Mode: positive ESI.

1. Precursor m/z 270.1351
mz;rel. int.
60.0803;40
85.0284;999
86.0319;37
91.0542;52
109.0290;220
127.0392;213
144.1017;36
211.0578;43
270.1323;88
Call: The ion is C13H20NO5+. RT 231 s.
Peak formulas, by exact mass: m/z 270.1323 C13H20NO5+ precursor | m/z 127.0392 C6H7O3+ (loss of C7H13NO2) | m/z 109.0290 C6H5O2+ (loss of C7H15NO3) | m/z 91.0542 C7H7+ (loss of C6H13NO5) | m/z 85.0284 C4H5O2+ (loss of C9H15NO3)

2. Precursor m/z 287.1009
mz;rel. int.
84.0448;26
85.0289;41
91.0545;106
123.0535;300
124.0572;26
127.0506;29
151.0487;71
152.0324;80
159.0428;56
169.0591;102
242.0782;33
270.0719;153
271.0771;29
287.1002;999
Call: Phenylacetylglutamine, NC(=O)CCC(NC(=O)Cc1ccccc1)C(=O)O; C13H16N2O4, [M+Na]+. No standard was run. Class: Carboxylic acids and derivatives. RT 233 s.
Candidates for C13H16N2O4 [M+Na]+, with the chance of each: Phenylacetylglutamine, NC(=O)CCC(NC(=O)Cc1ccccc1)C(=O)O 0.92 | none of these 0.08
Peak formulas, by exact mass: m/z 287.1002 C13H16N2NaO4+ precursor | m/z 270.0719 C13H13NNaO4+ (loss of NH3) | m/z 242.0782 C12H13NNaO3+ (loss of CH3NO) | m/z 169.0591 C5H10N2NaO3+ (loss of C8H6O) | m/z 152.0324 C5H7NNaO3+ (loss of C8H9NO) | m/z 151.0487 C5H8N2NaO2+ (loss of C8H8O2) | m/z 123.0535 C4H8N2NaO+ (loss of C9H8O3) | m/z 91.0545 C7H7+ benzyl/tropylium | m/z 85.0289 C4H5O2+ | m/z 84.0448 C4H6NO+

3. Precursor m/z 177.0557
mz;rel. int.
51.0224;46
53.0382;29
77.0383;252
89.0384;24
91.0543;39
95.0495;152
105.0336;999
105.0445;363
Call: The ion is C10H9O3+. RT 234 s.
Peak formulas, by exact mass: m/z 105.0336 C7H5O+ (loss of C3H4O2) | m/z 95.0495 C6H7O+ (loss of C4H2O2) | m/z 77.0383 C6H5+ (loss of C4H4O3) | m/z 51.0224 C4H3+ (loss of C6H6O3)

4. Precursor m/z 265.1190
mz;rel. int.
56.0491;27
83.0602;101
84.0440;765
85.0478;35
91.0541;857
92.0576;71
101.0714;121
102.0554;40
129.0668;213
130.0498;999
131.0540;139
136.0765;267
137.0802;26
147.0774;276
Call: Putatively Phenylacetylglutamine (C13H16N2O4, [M+H]+): C(C(O)=NC(CCC(=N)O)C(=O)O)c1ccccc1. (Organic acids and derivatives > Carboxylic acids and derivatives). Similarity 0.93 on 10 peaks. RT 236 s.
Peak formulas, by exact mass: m/z 147.0774 C5H11N2O3+ (loss of C8H6O) | m/z 136.0765 C8H10NO+ (loss of C5H7NO3) | m/z 130.0498 C5H8NO3+ (loss of C8H9NO) | m/z 129.0668 C5H9N2O2+ (loss of C8H8O2) | m/z 102.0554 C4H8NO2+ (loss of C9H9NO2) | m/z 101.0714 C4H9N2O+ (loss of C9H8O3) | m/z 91.0541 C7H7+ benzyl/tropylium | m/z 84.0440 C4H6NO+ (loss of C9H11NO3) | m/z 83.0602 C4H7N2+ (loss of C9H10O4) | m/z 56.0491 C3H6N+

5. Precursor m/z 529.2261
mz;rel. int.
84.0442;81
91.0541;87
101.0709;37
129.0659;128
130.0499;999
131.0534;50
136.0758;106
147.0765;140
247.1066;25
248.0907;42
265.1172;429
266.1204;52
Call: The ion is C26H33N4O8+. Class: Carboxylic acids and derivatives. RT 236 s.
Candidates for C13H16N2O4 [2M+H]+, with the chance of each: Phenylacetylglutamine, NC(=O)CCC(NC(=O)Cc1ccccc1)C(=O)O 0.30 | none of these 0.70
Peak formulas, by exact mass: m/z 265.1172 C13H17N2O4+ | m/z 147.0765 C5H11N2O3+ | m/z 136.0758 C8H10NO+ | m/z 130.0499 C5H8NO3+ | m/z 129.0659 C5H9N2O2+ | m/z 91.0541 C7H7+ | m/z 84.0442 C4H6NO+

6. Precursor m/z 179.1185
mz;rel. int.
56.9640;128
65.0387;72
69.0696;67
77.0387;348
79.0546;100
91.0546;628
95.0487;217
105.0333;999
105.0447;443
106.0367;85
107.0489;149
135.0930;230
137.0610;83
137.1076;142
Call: The ion is C10H15N2O+. RT 243 s.
Peak formulas, by exact mass: m/z 137.1076 C8H13N2+ (loss of C2H2O) | m/z 135.0930 C8H11N2+ (loss of C2H4O) | m/z 107.0489 C7H7O+ (loss of C3H8N2) | m/z 105.0447 C6H5N2+ (loss of C4H10O) | m/z 105.0333 C7H5O+ (loss of C3H10N2) | m/z 95.0487 C6H7O+ (loss of C4H8N2) | m/z 91.0546 C7H7+ (loss of C3H8N2O) | m/z 79.0546 C6H7+ (loss of C4H8N2O) | m/z 77.0387 C6H5+ (loss of C4H10N2O) | m/z 69.0696 C5H9+ (loss of C5H6N2O) | m/z 65.0387 C5H5+ (loss of C5H10N2O)

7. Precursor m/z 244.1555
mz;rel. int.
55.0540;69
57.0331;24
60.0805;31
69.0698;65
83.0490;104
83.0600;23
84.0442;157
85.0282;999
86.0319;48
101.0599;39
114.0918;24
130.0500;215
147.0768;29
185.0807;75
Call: Lipid: CAR 5:1 (C12H21NO4, [M+H]+). The chain is known only by its carbons and double bonds. RT 245 s.
Peak formulas, by exact mass: m/z 185.0807 C9H13O4+ (loss of C3H9N) | m/z 130.0500 C5H8NO3+ (loss of C7H14O) | m/z 85.0282 C4H5O2+ (loss of C8H17NO2) | m/z 84.0442 C4H6NO+ (loss of C8H16O3) | m/z 83.0490 C5H7O+ (loss of C7H15NO3) | m/z 69.0698 C5H9+ (loss of C7H13NO4) | m/z 55.0540 C4H7+ (loss of C8H15NO4)

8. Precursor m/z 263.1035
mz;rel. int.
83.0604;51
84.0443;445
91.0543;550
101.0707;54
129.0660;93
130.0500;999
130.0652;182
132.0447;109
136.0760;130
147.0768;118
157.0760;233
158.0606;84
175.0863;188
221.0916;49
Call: The ion is C13H15N2O4+. Class: Carboxylic acids and derivatives. RT 248 s.
Peak formulas, by exact mass: m/z 221.0916 C11H13N2O3+ (loss of C2H2O) | m/z 175.0863 C10H11N2O+ (loss of C3H4O3) | m/z 158.0606 C10H8NO+ (loss of C3H7NO3) | m/z 157.0760 C10H9N2+ (loss of C3H6O4) | m/z 147.0768 C5H11N2O3+ (loss of C8H4O) | m/z 136.0760 C8H10NO+ (loss of C5H5NO3) | m/z 132.0447 C8H6NO+ (loss of C5H9NO3) | m/z 130.0652 C9H8N+ (loss of C4H7NO4) | m/z 130.0500 C5H8NO3+ (loss of C8H7NO) | m/z 129.0660 C5H9N2O2+ (loss of C8H6O2) | m/z 101.0707 C4H9N2O+ (loss of C9H6O3) | m/z 91.0543 C7H7+ (loss of C6H8N2O4) | m/z 84.0443 C4H6NO+ (loss of C9H9NO3) | m/z 83.0604 C4H7N2+ (loss of C9H8O4)

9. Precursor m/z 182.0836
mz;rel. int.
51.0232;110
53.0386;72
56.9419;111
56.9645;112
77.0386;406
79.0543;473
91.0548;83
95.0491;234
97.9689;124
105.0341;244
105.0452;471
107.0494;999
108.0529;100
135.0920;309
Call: The ion is C9H12NO3+. RT 249 s.
Peak formulas, by exact mass: m/z 107.0494 C7H7O+ (loss of C2H5NO2) | m/z 105.0341 C7H5O+ (loss of C2H7NO2) | m/z 95.0491 C6H7O+ (loss of C3H5NO2) | m/z 91.0548 C7H7+ (loss of C2H5NO3) | m/z 79.0543 C6H7+ (loss of C3H5NO3) | m/z 77.0386 C6H5+ (loss of C3H7NO3) | m/z 53.0386 C4H5+ (loss of C5H7NO3) | m/z 51.0232 C4H3+ (loss of C5H9NO3)

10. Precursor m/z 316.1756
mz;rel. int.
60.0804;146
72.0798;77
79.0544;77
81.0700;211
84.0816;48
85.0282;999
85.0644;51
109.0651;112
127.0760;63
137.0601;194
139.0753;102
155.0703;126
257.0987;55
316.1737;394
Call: acylcarnitine; CAR 8:2;O2; C15H25NO6; [M+H]+. RT 253 s.
Peak formulas, by exact mass: m/z 316.1737 C15H26NO6+ precursor | m/z 155.0703 C8H11O3+ (loss of C7H15NO3) | m/z 139.0753 C8H11O2+ (loss of C7H15NO4) | m/z 137.0601 C8H9O2+ (loss of C7H17NO4) | m/z 127.0760 C7H11O2+ (loss of C8H15NO4) | m/z 109.0651 C7H9O+ | m/z 85.0644 C5H9O+ | m/z 85.0282 C4H5O2+ | m/z 84.0816 C5H10N+ | m/z 81.0700 C6H9+ | m/z 79.0544 C6H7+ | m/z 72.0798 C4H10N+ | m/z 60.0804 C3H10N+

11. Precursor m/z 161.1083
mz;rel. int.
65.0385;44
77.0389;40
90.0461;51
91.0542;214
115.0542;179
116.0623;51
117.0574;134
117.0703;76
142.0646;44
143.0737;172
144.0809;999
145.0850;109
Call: Tentative: Tryptamine (C10H12N2, [M+H]+), NCCc1c[nH]c2ccccc12, or a close isomer. Alternative with the same formula: Anatabine (C1=CCC(c2cccnc2)NC1). (Indoles and derivatives). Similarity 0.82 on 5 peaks. RT 267 s.
Peak formulas, by exact mass: m/z 144.0809 C10H10N+ (loss of NH3) | m/z 117.0703 C9H9+ (loss of CH4N2) | m/z 115.0542 C9H7+ (loss of CH6N2) | m/z 91.0542 C7H7+ (loss of C3H6N2)

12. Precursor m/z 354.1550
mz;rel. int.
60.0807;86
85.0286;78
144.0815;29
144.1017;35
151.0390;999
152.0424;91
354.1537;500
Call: The ion is C17H24NO7+. RT 269 s.
Peak formulas, by exact mass: m/z 354.1537 C17H24NO7+ precursor | m/z 151.0390 C8H7O3+ | m/z 85.0286 C4H5O2+ | m/z 60.0807 C3H10N+

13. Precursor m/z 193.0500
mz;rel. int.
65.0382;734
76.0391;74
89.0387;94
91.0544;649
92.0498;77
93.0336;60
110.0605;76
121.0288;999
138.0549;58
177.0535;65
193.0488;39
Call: Ion C10H9O4+, likely [M+H]+ of C10H8O4; structure open. RT 274 s.
Candidates for C10H8O4 [M+H]+, with the chance of each: 4-oxo-2,3-dihydrochromene-2-carboxylic acid, O=C1CC(C(=O)O)Oc2ccccc21 0.12 | 3-methyl-1,4-benzodioxepine-2,5-dione, CC1OC(=O)c2ccccc2OC1=O 0.03 | none of these 0.85
Peak formulas, by exact mass: m/z 193.0488 C10H9O4+ precursor | m/z 121.0288 C7H5O2+ (loss of C3H4O2) | m/z 93.0336 C6H5O+ (loss of C4H4O3) | m/z 91.0544 C7H7+ (loss of C3H2O4) | m/z 89.0387 C7H5+ (loss of C3H4O4) | m/z 65.0382 C5H5+ (loss of C5H4O4)

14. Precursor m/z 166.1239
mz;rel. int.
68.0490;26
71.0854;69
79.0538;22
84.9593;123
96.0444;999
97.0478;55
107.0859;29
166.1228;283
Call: The ion is C10H16NO+. RT 284 s.
Peak formulas, by exact mass: m/z 166.1228 C10H16NO+ precursor | m/z 96.0444 C5H6NO+ (loss of C5H10) | m/z 71.0854 C5H11+ (loss of C5H5NO)

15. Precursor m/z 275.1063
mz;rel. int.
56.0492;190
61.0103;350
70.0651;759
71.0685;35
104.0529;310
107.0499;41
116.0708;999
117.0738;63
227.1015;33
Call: Ion C11H19N2O4S+, likely [M+H]+ of C11H18N2O4S; structure open. Class: Carboxylic acids and derivatives. RT 285 s.
Candidates for C11H18N2O4S [M+H]+, with the chance of each: CSCCC(NC=O)C(=O)N1CCCC1C(=O)O (in silico) 0.23 | none of these 0.77
Peak formulas, by exact mass: m/z 116.0708 C5H10NO2+ (loss of C6H9NO2S) | m/z 107.0499 C7H7O+ (loss of C4H12N2O3S) | m/z 104.0529 C4H10NS+ (loss of C7H9NO4) | m/z 70.0651 C4H8N+ | m/z 61.0103 C2H5S+ | m/z 56.0492 C3H6N+

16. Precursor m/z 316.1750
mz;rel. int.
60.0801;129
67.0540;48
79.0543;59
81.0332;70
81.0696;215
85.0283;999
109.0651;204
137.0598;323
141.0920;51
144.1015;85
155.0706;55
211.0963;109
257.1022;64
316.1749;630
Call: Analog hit: CAR 6:1;O2 | [M+H]+ | delta +26.0157 | +C2H2. Formula C15H25NO6, [M+H]+. Probably C2H2 more (two carbons and a double bond); the site is not known. Treat the relationship as a lead only. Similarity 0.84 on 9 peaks. RT 291 s.
Peak formulas, by exact mass: m/z 316.1749 C15H26NO6+ precursor | m/z 155.0706 C8H11O3+ (loss of C7H15NO3) | m/z 144.1015 C7H14NO2+ (loss of C8H12O4) | m/z 137.0598 C8H9O2+ (loss of C7H17NO4) | m/z 109.0651 C7H9O+ | m/z 85.0283 C4H5O2+ | m/z 81.0696 C6H9+ | m/z 60.0801 C3H10N+

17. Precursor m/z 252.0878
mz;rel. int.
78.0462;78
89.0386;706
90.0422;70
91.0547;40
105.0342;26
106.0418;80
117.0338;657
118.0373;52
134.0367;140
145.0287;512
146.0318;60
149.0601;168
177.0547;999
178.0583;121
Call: The ion is C12H14NO5+. RT 294 s.
Peak formulas, by exact mass: m/z 177.0547 C10H9O3+ (loss of C2H5NO2) | m/z 149.0601 C9H9O2+ (loss of C3H5NO3) | m/z 145.0287 C9H5O2+ (loss of C3H9NO3) | m/z 117.0338 C8H5O+ (loss of C4H9NO4) | m/z 91.0547 C7H7+ (loss of C5H7NO5) | m/z 89.0386 C7H5+ (loss of C5H9NO5)

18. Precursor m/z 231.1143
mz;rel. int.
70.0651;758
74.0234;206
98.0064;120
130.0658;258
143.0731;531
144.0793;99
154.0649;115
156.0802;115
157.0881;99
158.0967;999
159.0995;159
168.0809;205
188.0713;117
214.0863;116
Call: Level 3: C13H14N2O2 | [M+H]+ | Tetrahydroharman-3-carboxylic acid or isomer | CC1NC(C(=O)O)Cc2c1[nH]c1ccccc21. (Alkaloids and derivatives > Harmala alkaloids). RT 299 s.
Peak formulas, by exact mass: m/z 168.0809 C12H10N+ (loss of CH5NO2) | m/z 158.0967 C11H12N+ (loss of C2H3NO2) | m/z 156.0802 C11H10N+ (loss of C2H5NO2) | m/z 154.0649 C11H8N+ (loss of C2H7NO2) | m/z 130.0658 C9H8N+ (loss of C4H7NO2) | m/z 74.0234 C2H4NO2+ (loss of C11H11N)

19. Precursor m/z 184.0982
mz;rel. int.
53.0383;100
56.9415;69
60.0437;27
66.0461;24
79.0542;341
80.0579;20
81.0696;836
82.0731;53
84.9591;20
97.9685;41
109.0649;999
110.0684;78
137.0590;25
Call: The ion is C9H14NO3+. Class: Carboxylic acids and derivatives. RT 309 s.
Peak formulas, by exact mass: m/z 109.0649 C7H9O+ (loss of C2H5NO2) | m/z 81.0696 C6H9+ (loss of C3H5NO3) | m/z 79.0542 C6H7+ (loss of C3H7NO3) | m/z 53.0383 C4H5+ (loss of C5H9NO3)

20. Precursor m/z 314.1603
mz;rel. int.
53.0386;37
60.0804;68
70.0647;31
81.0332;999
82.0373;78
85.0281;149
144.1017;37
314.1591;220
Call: The ion is C15H24NO6+. Class: Fatty Acyls. RT 310 s.
Peak formulas, by exact mass: m/z 314.1591 C15H24NO6+ precursor | m/z 85.0281 C4H5O2+ | m/z 81.0332 C5H5O+ | m/z 60.0804 C3H10N+

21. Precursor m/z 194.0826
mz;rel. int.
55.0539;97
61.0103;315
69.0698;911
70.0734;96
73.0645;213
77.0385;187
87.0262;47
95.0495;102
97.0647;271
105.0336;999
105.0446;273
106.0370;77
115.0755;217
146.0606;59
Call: The ion is C10H12NO3+. RT 311 s.
Peak formulas, by exact mass: m/z 146.0606 C9H8NO+ (loss of CH4O2) | m/z 105.0336 C7H5O+ (loss of C3H7NO2) | m/z 97.0647 C6H9O+ (loss of C4H3NO2) | m/z 95.0495 C6H7O+ (loss of C4H5NO2) | m/z 77.0385 C6H5+ (loss of C4H7NO3) | m/z 73.0645 C4H9O+ (loss of C6H3NO2) | m/z 69.0698 C5H9+ (loss of C5H3NO3) | m/z 55.0539 C4H7+ (loss of C6H5NO3)

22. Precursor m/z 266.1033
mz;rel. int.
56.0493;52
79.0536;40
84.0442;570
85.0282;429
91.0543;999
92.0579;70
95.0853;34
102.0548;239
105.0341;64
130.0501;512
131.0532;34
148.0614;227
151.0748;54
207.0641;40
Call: Level 3: C13H15NO5 | [M+H]+ | N-Phenylacetylglutamic acid or isomer | O=C(O)CCC(NC(=O)Cc1ccccc1)C(=O)O. Belongs to Carboxylic acids and derivatives. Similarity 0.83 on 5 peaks. RT 321 s.
Peak formulas, by exact mass: m/z 148.0614 C5H10NO4+ (loss of C8H6O) | m/z 130.0501 C5H8NO3+ (loss of C8H8O2) | m/z 102.0548 C4H8NO2+ (loss of C9H8O3) | m/z 91.0543 C7H7+ (loss of C6H9NO5) | m/z 85.0282 C4H5O2+ (loss of C9H11NO3) | m/z 84.0442 C4H6NO+ (loss of C9H10O4) | m/z 56.0493 C3H6N+

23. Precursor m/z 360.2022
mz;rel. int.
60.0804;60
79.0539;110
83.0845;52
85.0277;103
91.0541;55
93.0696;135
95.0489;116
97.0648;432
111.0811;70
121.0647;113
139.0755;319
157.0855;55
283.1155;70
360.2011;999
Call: Ion C17H30NO7+, likely [M+H]+ of C17H29NO7; structure open. Class: Fatty Acyls. RT 321 s.
Candidates for C17H29NO7 [M+H]+, with the chance of each: C[N+](C)(C)CC(CC(=O)[O-])OC(=O)CC1CCC(CCCC(=O)O)O1 (in silico) 0.11 | none of these 0.89
Peak formulas, by exact mass: m/z 360.2011 C17H30NO7+ precursor | m/z 283.1155 C14H19O6+ (loss of C3H11NO) | m/z 157.0855 C8H13O3+ | m/z 139.0755 C8H11O2+ | m/z 121.0647 C8H9O+ | m/z 111.0811 C7H11O+ | m/z 97.0648 C6H9O+ | m/z 95.0489 C6H7O+ | m/z 93.0696 C7H9+ | m/z 91.0541 C7H7+ | m/z 85.0277 C4H5O2+ | m/z 83.0845 C6H11+ | m/z 79.0539 C6H7+ | m/z 60.0804 C3H10N+

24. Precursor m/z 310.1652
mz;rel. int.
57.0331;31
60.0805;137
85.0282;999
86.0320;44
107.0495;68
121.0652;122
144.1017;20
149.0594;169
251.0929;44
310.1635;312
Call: The ion is C16H24NO5+. Class: Fatty Acyls. RT 329 s.
Peak formulas, by exact mass: m/z 310.1635 C16H24NO5+ precursor | m/z 251.0929 C13H15O5+ (loss of C3H9N) | m/z 149.0594 C9H9O2+ (loss of C7H15NO3) | m/z 121.0652 C8H9O+ (loss of C8H15NO4) | m/z 107.0495 C7H7O+ | m/z 85.0282 C4H5O2+ | m/z 60.0805 C3H10N+

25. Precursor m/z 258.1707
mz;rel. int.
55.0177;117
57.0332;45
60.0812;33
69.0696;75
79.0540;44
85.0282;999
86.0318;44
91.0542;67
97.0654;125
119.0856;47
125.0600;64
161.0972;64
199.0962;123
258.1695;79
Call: Level 3: CAR 6:1 | C13H23NO4 | [M+H]+. RT 340 s.
Peak formulas, by exact mass: m/z 258.1695 C13H24NO4+ precursor | m/z 199.0962 C10H15O4+ (loss of C3H9N) | m/z 161.0972 C11H13O+ (loss of C2H11NO3) | m/z 125.0600 C7H9O2+ (loss of C6H15NO2) | m/z 119.0856 C9H11+ (loss of C4H13NO4) | m/z 97.0654 C6H9O+ (loss of C7H15NO3) | m/z 91.0542 C7H7+ (loss of C6H17NO4) | m/z 85.0282 C4H5O2+ (loss of C9H19NO2) | m/z 79.0540 C6H7+ (loss of C7H17NO4) | m/z 69.0696 C5H9+ (loss of C8H15NO4) | m/z 57.0332 C3H5O+ | m/z 55.0177 C3H3O+

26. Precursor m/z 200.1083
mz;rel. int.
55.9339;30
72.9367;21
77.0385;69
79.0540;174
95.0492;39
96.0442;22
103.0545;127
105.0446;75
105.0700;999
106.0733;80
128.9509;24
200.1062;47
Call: The ion is C13H14NO+. RT 350 s.
Peak formulas, by exact mass: m/z 200.1062 C13H14NO+ precursor | m/z 105.0700 C8H9+ (loss of C5H5NO) | m/z 103.0545 C8H7+ (loss of C5H7NO) | m/z 79.0540 C6H7+ (loss of C7H7NO) | m/z 77.0385 C6H5+ (loss of C7H9NO)

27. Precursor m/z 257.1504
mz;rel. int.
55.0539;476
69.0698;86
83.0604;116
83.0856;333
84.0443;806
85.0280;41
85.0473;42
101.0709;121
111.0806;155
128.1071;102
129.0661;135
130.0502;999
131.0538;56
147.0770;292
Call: Ion C12H21N2O4+, likely [M+H]+ of C12H20N2O4; structure open. Class: Carboxylic acids and derivatives. RT 356 s.
Candidates for C12H20N2O4 [M+H]+, with the chance of each: N(2)-[(2E)-3-methylhex-2-enoyl]-glutamine, CCCC(C)=CC(=O)NC(CCC(N)=O)C(=O)O 0.17 | 5-amino-2-(hept-2-enoylamino)-5-oxopentanoic acid, CCCCC=CC(=O)NC(CCC(N)=O)C(=O)O (in silico) 0.06 | none of these 0.77
Peak formulas, by exact mass: m/z 147.0770 C5H11N2O3+ (loss of C7H10O) | m/z 130.0502 C5H8NO3+ (loss of C7H13NO) | m/z 129.0661 C5H9N2O2+ (loss of C7H12O2) | m/z 128.1071 C7H14NO+ (loss of C5H7NO3) | m/z 111.0806 C7H11O+ (loss of C5H10N2O3) | m/z 101.0709 C4H9N2O+ (loss of C8H12O3) | m/z 85.0280 C4H5O2+ (loss of C8H16N2O2) | m/z 84.0443 C4H6NO+ (loss of C8H15NO3) | m/z 83.0856 C6H11+ (loss of C6H10N2O4) | m/z 83.0604 C4H7N2+ (loss of C8H14O4) | m/z 69.0698 C5H9+ (loss of C7H12N2O4) | m/z 55.0539 C4H7+

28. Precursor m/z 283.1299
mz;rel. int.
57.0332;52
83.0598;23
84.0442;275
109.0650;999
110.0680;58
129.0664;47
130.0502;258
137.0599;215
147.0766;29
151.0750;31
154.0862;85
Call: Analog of Phenylacetylglutamine (N=C(O)CCC(N=C(O)Cc1ccccc1)C(=O)O); mass difference +18.0106, +H2O. That gives C13H19N2O5+. The formula is firmer than the structure. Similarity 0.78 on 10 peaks. RT 356 s.
Peak formulas, by exact mass: m/z 154.0862 C8H12NO2+ (loss of C5H7NO3) | m/z 147.0766 C5H11N2O3+ (loss of C8H8O2) | m/z 130.0502 C5H8NO3+ (loss of C8H11NO2) | m/z 109.0650 C7H9O+ (loss of C6H10N2O4) | m/z 84.0442 C4H6NO+ (loss of C9H13NO4) | m/z 83.0598 C4H7N2+

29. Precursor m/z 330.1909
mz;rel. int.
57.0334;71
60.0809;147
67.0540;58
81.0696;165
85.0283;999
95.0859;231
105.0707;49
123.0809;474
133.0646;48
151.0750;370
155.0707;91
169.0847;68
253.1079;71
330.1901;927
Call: CAR 9:2;O2, C16H27NO6, [M+H]+; acylcarnitine by its class-specific fragments. The places of the oxygens and of any double bond are not determined. RT 357 s.
Peak formulas, by exact mass: m/z 330.1901 C16H28NO6+ precursor | m/z 253.1079 C13H17O5+ (loss of C3H11NO) | m/z 169.0847 C9H13O3+ (loss of C7H15NO3) | m/z 155.0707 C8H11O3+ (loss of C8H17NO3) | m/z 151.0750 C9H11O2+ (loss of C7H17NO4) | m/z 133.0646 C9H9O+ (loss of C7H19NO5) | m/z 123.0809 C8H11O+ | m/z 105.0707 C8H9+ | m/z 95.0859 C7H11+ | m/z 85.0283 C4H5O2+ | m/z 81.0696 C6H9+ | m/z 67.0540 C5H7+ | m/z 60.0809 C3H10N+ | m/z 57.0334 C3H5O+

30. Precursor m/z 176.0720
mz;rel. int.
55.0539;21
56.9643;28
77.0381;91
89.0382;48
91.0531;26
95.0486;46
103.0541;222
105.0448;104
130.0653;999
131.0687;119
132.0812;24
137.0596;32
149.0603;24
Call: The ion is C10H10NO2+. Class: Indoles and derivatives. RT 359 s.
Peak formulas, by exact mass: m/z 130.0653 C9H8N+ (loss of CH2O2) | m/z 103.0541 C8H7+ (loss of C2H3NO2) | m/z 95.0486 C6H7O+ (loss of C4H3NO) | m/z 89.0382 C7H5+ (loss of C3H5NO2) | m/z 77.0381 C6H5+ (loss of C4H5NO2)

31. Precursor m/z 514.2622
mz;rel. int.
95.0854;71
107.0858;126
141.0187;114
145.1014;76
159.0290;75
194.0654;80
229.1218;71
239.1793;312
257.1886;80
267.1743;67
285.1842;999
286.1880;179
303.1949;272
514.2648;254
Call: Ion C25H40NO10+, likely [M+NH4]+ of C25H36O10; structure open. RT 394 s.
Peak formulas, by exact mass: m/z 514.2648 C25H40NO10+ precursor | m/z 303.1949 C19H27O3+ | m/z 285.1842 C19H25O2+ | m/z 267.1743 C19H23O+ | m/z 257.1886 C18H25O+ | m/z 239.1793 C18H23+ | m/z 229.1218 C15H17O2+ | m/z 194.0654 C6H12NO6+ | m/z 159.0290 C6H7O5+ | m/z 145.1014 C11H13+ | m/z 141.0187 C6H5O4+ | m/z 107.0858 C8H11+ | m/z 95.0854 C7H11+

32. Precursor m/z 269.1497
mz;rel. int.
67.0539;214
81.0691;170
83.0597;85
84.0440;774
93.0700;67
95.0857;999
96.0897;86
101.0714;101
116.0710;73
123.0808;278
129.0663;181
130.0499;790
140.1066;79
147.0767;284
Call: Level 3: related to the [M+H]+ ion of a known compound, CCCCC=CC(=O)NC(CCC(N)=O)C(=O)O, with +C (+12.0000 Da). Ion C13H21N2O4+, neutral C13H20N2O4. The link is tentative. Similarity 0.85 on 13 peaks. RT 396 s.
Peak formulas, by exact mass: m/z 147.0767 C5H11N2O3+ (loss of C8H10O) | m/z 140.1066 C8H14NO+ (loss of C5H7NO3) | m/z 130.0499 C5H8NO3+ (loss of C8H13NO) | m/z 129.0663 C5H9N2O2+ (loss of C8H12O2) | m/z 123.0808 C8H11O+ (loss of C5H10N2O3) | m/z 101.0714 C4H9N2O+ (loss of C9H12O3) | m/z 95.0857 C7H11+ (loss of C6H10N2O4) | m/z 84.0440 C4H6NO+ (loss of C9H15NO3) | m/z 83.0597 C4H7N2+ (loss of C9H14O4) | m/z 81.0691 C6H9+ (loss of C7H12N2O4) | m/z 67.0539 C5H7+

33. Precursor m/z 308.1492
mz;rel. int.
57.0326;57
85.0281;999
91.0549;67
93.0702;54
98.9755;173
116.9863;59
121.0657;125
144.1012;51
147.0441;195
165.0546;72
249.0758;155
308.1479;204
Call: The ion is C16H22NO5+. RT 397 s.
Peak formulas, by exact mass: m/z 308.1479 C16H22NO5+ precursor | m/z 249.0758 C13H13O5+ (loss of C3H9N) | m/z 165.0546 C9H9O3+ (loss of C7H13NO2) | m/z 147.0441 C9H7O2+ (loss of C7H15NO3) | m/z 144.1012 C7H14NO2+ (loss of C9H8O3) | m/z 121.0657 C8H9O+ (loss of C8H13NO4) | m/z 93.0702 C7H9+ | m/z 91.0549 C7H7+ | m/z 85.0281 C4H5O2+ | m/z 57.0326 C3H5O+

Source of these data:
Organism: Homo sapiens
Acquired on: impact II
Method: reversed-phase, positive mode
Material: urine
Dose: High concentration
Data set: MetaboLights MTBLS1572 - GNPS Comparison of Full-Scan, Data-Dependent, and Data-Independent Acquisition Modes in Liquid Chromatography-Mass Spectrometry Based Untargeted Metabolomics.
Accession: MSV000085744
